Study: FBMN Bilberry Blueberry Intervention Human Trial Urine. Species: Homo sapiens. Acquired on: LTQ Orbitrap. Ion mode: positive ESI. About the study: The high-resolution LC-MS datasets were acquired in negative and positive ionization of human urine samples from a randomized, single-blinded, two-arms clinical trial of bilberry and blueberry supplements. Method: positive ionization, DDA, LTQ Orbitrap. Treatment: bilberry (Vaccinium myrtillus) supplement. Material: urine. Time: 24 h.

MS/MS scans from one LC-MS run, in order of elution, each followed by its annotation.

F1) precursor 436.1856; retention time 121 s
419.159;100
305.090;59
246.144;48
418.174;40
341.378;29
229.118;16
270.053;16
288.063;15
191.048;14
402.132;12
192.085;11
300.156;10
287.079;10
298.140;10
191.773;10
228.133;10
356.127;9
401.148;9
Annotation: C16H30N5O7S+; most likely C16H29N5O7S as [M+H]+. No structure assigned.
Structure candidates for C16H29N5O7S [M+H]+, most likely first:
  CC(C)CC(NC(=O)C(CC(N)=O)NC(=O)C(CO)NC(=O)C(N)CS)C(=O)O (in silico): 0.06
  CCC(C)C(NC(=O)C(CC(N)=O)NC(=O)C(CO)NC(=O)C(N)CS)C(=O)O (in silico): 0.04
  other: 0.90
Peak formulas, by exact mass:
  419.159 C16H27N4O7S+
  418.174 C16H28N5O6S+
  401.148 C16H25N4O6S+
  356.127 C15H22N3O5S+
  305.090 C10H17N4O5S+
  300.156 C13H22N3O5+
  288.063 C10H14N3O5S+
  287.079 C10H15N4O4S+
  246.144 C10H20N3O4+
  229.118 C10H17N2O4+
  192.085 C7H14NO5+

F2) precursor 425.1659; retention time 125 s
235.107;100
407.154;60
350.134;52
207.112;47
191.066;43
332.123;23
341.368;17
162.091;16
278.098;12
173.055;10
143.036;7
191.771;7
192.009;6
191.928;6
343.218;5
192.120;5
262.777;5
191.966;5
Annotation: C18H25N4O8+; most likely C18H24N4O8 as [M+H]+. No structure assigned.
Structure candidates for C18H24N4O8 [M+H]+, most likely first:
  NC(Cc1ccccc1)C(=O)NC(CO)C(=O)NC(CC(=O)O)C(=O)NCC(=O)O (in silico): 0.12
  other: 0.88
Peak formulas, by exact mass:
  407.154 C18H23N4O7+
  350.134 C16H20N3O6+
  332.123 C16H18N3O5+
  278.098 C9H16N3O7+
  235.107 C12H15N2O3+
  207.112 C11H15N2O2+
  191.066 C6H11N2O5+
  173.055 C6H9N2O4+
  162.091 C10H12NO+

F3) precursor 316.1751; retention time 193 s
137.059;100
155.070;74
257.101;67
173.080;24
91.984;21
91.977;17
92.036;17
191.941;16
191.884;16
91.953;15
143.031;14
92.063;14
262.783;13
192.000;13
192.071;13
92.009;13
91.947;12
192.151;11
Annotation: Composition C15H26NO6+; not identified further.
Peak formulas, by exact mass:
  257.101 C12H17O6+
  192.151 C13H20O+•
  173.080 C8H13O4+
  155.070 C8H11O3+
  137.059 C8H9O2+

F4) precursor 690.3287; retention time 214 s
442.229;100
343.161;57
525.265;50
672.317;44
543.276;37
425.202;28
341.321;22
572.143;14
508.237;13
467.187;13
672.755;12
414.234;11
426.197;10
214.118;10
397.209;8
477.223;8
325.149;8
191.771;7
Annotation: Formula only (level 4): C37H44FN5O7, [M+H]+.
Peak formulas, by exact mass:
  672.317 C37H43FN5O6+
  543.276 C32H36FN4O3+
  477.223 C33H30FO2+
  467.187 C28H24FN4O2+
  397.209 C15H30FN4O7+
  325.149 C14H21N4O5+
  214.118 C9H16N3O3+

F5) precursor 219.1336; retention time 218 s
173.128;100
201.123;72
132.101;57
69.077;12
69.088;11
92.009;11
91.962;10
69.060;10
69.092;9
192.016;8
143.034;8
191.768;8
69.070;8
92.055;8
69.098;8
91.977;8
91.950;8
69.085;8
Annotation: C9H19N2O4+; most likely C9H18N2O4 as [M+H]+. No structure assigned.
Structure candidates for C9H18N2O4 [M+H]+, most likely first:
  Serylleucine, CC(C)CC(NC(=O)C(N)CO)C(=O)O: 0.15
  CC(C)CC(NC(=O)C(O)CN)C(=O)O: 0.05
  other: 0.80
Peak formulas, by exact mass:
  201.123 C9H17N2O3+
  173.128 C8H17N2O2+
  132.101 C6H14NO2+
  69.070 C5H9+

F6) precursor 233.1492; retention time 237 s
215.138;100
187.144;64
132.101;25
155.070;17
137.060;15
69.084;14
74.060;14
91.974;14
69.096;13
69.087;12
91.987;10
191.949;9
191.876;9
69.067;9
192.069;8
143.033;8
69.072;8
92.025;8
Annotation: Composition C10H21N2O4+; not identified further.
Structure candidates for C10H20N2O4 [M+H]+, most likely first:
  Threonylleucine, CC(C)CC(NC(=O)C(N)C(C)O)C(=O)O: 0.04
  2-[(3-amino-2-hydroxybutanoyl)amino]-4-methylpentanoic acid, CC(C)CC(NC(=O)C(O)C(C)N)C(=O)O: 0.03
  Thr-Ile, CCC(C)C(NC(=O)C(N)C(C)O)C(=O)O: 0.03
  other: 0.90
Peak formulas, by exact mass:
  215.138 C10H19N2O3+
  187.144 C9H19N2O2+
  155.070 C8H11O3+
  137.060 C8H9O2+
  132.101 C6H14NO2+
  74.060 C3H8NO+

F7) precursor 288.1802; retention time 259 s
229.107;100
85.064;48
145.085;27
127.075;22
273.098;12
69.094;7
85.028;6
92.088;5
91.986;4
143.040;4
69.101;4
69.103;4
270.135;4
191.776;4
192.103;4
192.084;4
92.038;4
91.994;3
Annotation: Composition C14H26NO5+; not identified further.
Peak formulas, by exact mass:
  229.107 C11H17O5+
  145.085 C7H13O3+
  127.075 C7H11O2+
  85.064 C5H9O+
  85.028 C4H5O2+

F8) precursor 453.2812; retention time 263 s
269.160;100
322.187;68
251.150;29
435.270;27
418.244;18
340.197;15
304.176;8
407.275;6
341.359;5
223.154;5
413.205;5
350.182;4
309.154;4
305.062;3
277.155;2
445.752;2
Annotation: C21H37N6O5+; most likely C21H36N6O5 as [M+H]+. No structure assigned.
Peak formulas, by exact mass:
  435.270 C21H35N6O4+
  418.244 C21H32N5O4+
  407.275 C20H35N6O3+
  350.182 C16H24N5O4+
  340.197 C15H26N5O4+
  322.187 C15H24N5O3+
  304.176 C15H22N5O2+
  269.160 C12H21N4O3+
  251.150 C12H19N4O2+

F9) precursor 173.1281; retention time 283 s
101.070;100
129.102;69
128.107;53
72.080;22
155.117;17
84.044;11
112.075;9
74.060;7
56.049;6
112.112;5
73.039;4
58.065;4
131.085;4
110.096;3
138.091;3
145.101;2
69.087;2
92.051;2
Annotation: Composition C8H17N2O2+; not identified further.
Peak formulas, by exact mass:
  155.117 C8H15N2O+
  129.102 C6H13N2O+
  128.107 C7H14NO+
  112.112 C7H14N+
  112.075 C6H10NO+
  101.070 C4H9N2O+
  84.044 C4H6NO+
  74.060 C3H8NO+
  73.039 C2H5N2O+
  72.080 C4H10N+
  56.049 C3H6N+

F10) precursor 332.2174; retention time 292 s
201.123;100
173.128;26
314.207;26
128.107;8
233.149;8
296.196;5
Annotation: C15H30N3O5+; most likely C15H29N3O5 as [M+H]+. No structure assigned.
Structure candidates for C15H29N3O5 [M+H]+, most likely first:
  Val-Thr-Leu, CC(C)CC(NC(=O)C(NC(=O)C(N)C(C)C)C(C)O)C(=O)O: 0.20
  Thr-Val-Leu, CC(C)CC(NC(=O)C(NC(=O)C(N)C(C)O)C(C)C)C(=O)O: 0.05
  Val-Thr-Ile, CCC(C)C(NC(=O)C(NC(=O)C(N)C(C)C)C(C)O)C(=O)O: 0.04
  Ser-Ile-Leu, CCC(C)C(NC(=O)C(N)CO)C(=O)NC(CC(C)C)C(=O)O: 0.04
  Ser-Leu-Leu, CC(C)CC(NC(=O)C(CC(C)C)NC(=O)C(N)CO)C(=O)O: 0.03
  other: 0.64
Peak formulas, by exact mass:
  314.207 C15H28N3O4+
  296.196 C15H26N3O3+
  233.149 C10H21N2O4+
  201.123 C9H17N2O3+
  173.128 C8H17N2O2+
  128.107 C7H14NO+

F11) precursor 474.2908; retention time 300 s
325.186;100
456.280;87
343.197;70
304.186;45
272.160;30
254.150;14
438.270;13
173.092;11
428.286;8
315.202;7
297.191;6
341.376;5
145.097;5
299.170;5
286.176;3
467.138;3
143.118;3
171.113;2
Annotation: C21H40N5O7+; most likely C21H39N5O7 as [M+H]+. No structure assigned.
Peak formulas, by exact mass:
  456.280 C21H38N5O6+
  438.270 C21H36N5O5+
  428.286 C20H38N5O5+
  343.197 C15H27N4O5+
  325.186 C15H25N4O4+
  315.202 C14H27N4O4+
  304.186 C13H26N3O5+
  299.170 C13H23N4O4+
  297.191 C14H25N4O3+
  272.160 C12H22N3O4+
  254.150 C12H20N3O3+
  173.092 C7H13N2O3+
  145.097 C6H13N2O2+

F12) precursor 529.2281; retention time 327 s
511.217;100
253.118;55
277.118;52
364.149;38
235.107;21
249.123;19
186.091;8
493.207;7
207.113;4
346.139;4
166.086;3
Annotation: C26H33N4O8+; most likely C26H32N4O8 as [M+H]+. No structure assigned.
Structure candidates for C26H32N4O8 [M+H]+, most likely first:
  NC(Cc1ccccc1)C(=O)NC(CCC(=O)O)C(=O)NC(CO)C(=O)NC(Cc1ccccc1)C(=O)O (in silico): 0.16
  NC(CCC(=O)O)C(=O)NC(Cc1ccccc1)C(=O)NC(CO)C(=O)NC(Cc1ccccc1)C(=O)O (in silico): 0.07
  other: 0.77
Peak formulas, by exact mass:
  511.217 C26H31N4O7+
  493.207 C26H29N4O6+
  364.149 C17H22N3O6+
  277.118 C14H17N2O4+
  253.118 C12H17N2O4+
  249.123 C13H17N2O3+
  235.107 C12H15N2O3+
  207.113 C11H15N2O2+
  186.091 C12H12NO+

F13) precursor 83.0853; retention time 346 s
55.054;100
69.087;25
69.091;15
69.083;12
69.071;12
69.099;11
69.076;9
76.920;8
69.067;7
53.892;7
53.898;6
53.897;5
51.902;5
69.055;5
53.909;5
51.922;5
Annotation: Composition C6H11+; not identified further. May be an in-source fragment.
Peak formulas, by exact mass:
  55.054 C4H7+

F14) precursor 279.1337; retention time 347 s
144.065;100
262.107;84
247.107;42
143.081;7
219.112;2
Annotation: Composition C14H19N2O4+; not identified further.
Peak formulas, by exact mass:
  262.107 C14H16NO4+
  247.107 C13H15N2O3+
  144.065 C6H10NO3+
  143.081 C6H11N2O2+

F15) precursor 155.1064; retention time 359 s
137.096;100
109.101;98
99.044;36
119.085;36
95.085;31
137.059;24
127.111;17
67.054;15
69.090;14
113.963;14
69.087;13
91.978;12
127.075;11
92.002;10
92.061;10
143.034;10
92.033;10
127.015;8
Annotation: Composition C9H15O2+; not identified further.
Peak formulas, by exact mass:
  137.096 C9H13O+
  127.111 C8H15O+
  127.075 C7H11O2+
  119.085 C9H11+
  109.101 C8H13+
  99.044 C5H7O2+
  95.085 C7H11+
  92.061 C7H8+•
  67.054 C5H7+

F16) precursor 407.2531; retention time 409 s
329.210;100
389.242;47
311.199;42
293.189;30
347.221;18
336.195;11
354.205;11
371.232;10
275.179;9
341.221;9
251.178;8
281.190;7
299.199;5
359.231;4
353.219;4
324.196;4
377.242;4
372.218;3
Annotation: C22H35N2O5+; most likely C22H34N2O5 as [M+H]+. No structure assigned.
Peak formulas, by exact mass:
  389.242 C22H33N2O4+
  371.232 C22H31N2O3+
  359.231 C21H31N2O3+
  354.205 C22H28NO3+
  347.221 C21H31O4+
  341.221 C21H29N2O2+
  336.195 C22H26NO2+
  329.210 C21H29O3+
  311.199 C21H27O2+
  299.199 C20H27O2+
  293.189 C21H25O+
  281.190 C20H25O+
  275.179 C21H23+
  251.178 C19H23+

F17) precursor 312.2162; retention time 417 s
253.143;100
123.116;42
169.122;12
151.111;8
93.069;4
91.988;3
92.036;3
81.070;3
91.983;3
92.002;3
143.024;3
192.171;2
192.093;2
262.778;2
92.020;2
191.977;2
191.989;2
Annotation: Composition C17H30NO4+; not identified further. Likely class: Fatty Acyls.
Peak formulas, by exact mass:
  253.143 C14H21O4+
  169.122 C10H17O2+
  151.111 C10H15O+
  123.116 C9H15+

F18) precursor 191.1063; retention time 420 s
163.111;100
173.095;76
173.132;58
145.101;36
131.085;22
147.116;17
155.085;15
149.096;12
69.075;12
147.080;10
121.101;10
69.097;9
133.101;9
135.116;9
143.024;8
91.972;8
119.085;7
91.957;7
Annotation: Composition C12H15O2+; not identified further.
Structure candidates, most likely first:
  Ligustilide, CCCC=C1OC(=O)C2=C1CCC=C2 as [M+H]+: 0.30
  O=C1CC2CCC(=O)C2CC=CCCO1 as [M+H-H2O]+: 0.04
  O=C(O)CCCCCCC1=CC=CC1=O as [M+H-H2O]+ (in silico): 0.04
  other: 0.62
Peak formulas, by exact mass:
  173.095 C12H13O+
  163.111 C11H15O+
  155.085 C12H11+
  149.096 C10H13O+
  147.116 C11H15+
  147.080 C10H11O+
  145.101 C11H13+
  135.116 C10H15+
  133.101 C10H13+
  131.085 C10H11+
  121.101 C9H13+
  119.085 C9H11+

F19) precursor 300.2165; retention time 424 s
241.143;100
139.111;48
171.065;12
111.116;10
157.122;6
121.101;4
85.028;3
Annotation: Composition C16H30NO4+; not identified further. Likely class: Fatty Acyls.
Peak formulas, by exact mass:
  241.143 C13H21O4+
  171.065 C8H11O4+
  157.122 C9H17O2+
  139.111 C9H15O+
  121.101 C9H13+
  111.116 C8H15+

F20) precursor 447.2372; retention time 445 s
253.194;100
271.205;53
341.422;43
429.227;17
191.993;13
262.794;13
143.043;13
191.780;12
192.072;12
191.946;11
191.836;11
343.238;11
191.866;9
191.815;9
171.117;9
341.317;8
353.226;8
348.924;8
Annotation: Composition C25H35O7+; not identified further.
Peak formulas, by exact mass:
  429.227 C25H33O6+
  271.205 C19H27O+
  253.194 C19H25+
  171.117 C13H15+

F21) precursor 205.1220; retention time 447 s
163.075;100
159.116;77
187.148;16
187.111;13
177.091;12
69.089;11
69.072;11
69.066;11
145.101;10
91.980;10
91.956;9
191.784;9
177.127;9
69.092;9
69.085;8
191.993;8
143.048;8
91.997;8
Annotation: Composition C13H17O2+; not identified further.
Peak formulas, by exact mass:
  187.111 C13H15O+
  177.127 C12H17O+
  177.091 C11H13O2+
  163.075 C10H11O2+
  159.116 C12H15+
  145.101 C11H13+

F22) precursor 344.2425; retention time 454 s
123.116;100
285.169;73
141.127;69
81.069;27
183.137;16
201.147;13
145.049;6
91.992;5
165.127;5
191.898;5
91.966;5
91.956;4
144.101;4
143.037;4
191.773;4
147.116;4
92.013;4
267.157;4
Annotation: Composition C18H34NO5+; not identified further.
Peak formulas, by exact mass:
  285.169 C15H25O5+
  201.147 C11H21O3+
  183.137 C11H19O2+
  165.127 C11H17O+
  145.049 C6H9O4+
  144.101 C7H14NO2+
  141.127 C9H17O+
  123.116 C9H15+
  81.069 C6H9+

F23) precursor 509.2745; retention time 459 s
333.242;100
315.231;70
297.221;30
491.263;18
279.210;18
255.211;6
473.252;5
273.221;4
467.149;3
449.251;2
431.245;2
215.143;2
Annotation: Composition C27H41O9+; not identified further.
Peak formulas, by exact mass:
  491.263 C27H39O8+
  473.252 C27H37O7+
  333.242 C21H33O3+
  315.231 C21H31O2+
  297.221 C21H29O+
  279.210 C21H27+
  255.211 C19H27+

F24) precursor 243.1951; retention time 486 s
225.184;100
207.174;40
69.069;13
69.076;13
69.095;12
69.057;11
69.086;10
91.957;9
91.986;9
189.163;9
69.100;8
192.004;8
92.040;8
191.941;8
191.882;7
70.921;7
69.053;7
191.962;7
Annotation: Composition C14H27O3+; not identified further.
Structure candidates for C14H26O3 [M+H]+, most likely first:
  13-keto myristic acid, CC(=O)CCCCCCCCCCCC(=O)O: 0.08
  6-Ketomyristic acid, CCCCCCCCC(=O)CCCCC(=O)O: 0.06
  other: 0.86
Peak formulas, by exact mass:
  225.184 C14H25O2+
  207.174 C14H23O+
  189.163 C14H21+
  69.069 C5H9+

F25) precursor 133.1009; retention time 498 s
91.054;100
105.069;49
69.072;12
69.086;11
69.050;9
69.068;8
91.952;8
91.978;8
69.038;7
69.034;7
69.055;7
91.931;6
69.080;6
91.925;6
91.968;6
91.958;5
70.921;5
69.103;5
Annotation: Composition C10H13+; not identified further.
Peak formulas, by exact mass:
  105.069 C8H9+
  91.054 C7H7+

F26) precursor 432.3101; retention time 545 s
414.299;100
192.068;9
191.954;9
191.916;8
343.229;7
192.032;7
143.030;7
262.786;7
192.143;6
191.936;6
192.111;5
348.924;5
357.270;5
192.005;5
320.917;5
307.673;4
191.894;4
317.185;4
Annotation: Composition C26H42NO4+; not identified further.
Peak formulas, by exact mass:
  414.299 C26H40NO3+

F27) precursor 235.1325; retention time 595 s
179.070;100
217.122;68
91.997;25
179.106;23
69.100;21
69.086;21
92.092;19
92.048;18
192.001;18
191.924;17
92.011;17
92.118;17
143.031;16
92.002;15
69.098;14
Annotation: Composition C14H19O3+; not identified further.
Peak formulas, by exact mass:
  217.122 C14H17O2+
  179.106 C11H15O2+
  179.070 C10H11O3+
